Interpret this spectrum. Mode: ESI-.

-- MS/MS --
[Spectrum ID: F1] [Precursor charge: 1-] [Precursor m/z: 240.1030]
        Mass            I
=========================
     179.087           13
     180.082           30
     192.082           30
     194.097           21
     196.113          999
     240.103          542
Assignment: Mefenamic acid, Cc1cccc(Nc2ccccc2C(=O)O)c1C; C15H15NO2, [M-H]-. No standard was run. Estimated probability 1.00.
Ranked candidates for C15H15NO2 [M-H]-: Mefenamic acid, Cc1cccc(Nc2ccccc2C(=O)O)c1C: 1.00 | something else: 0.00
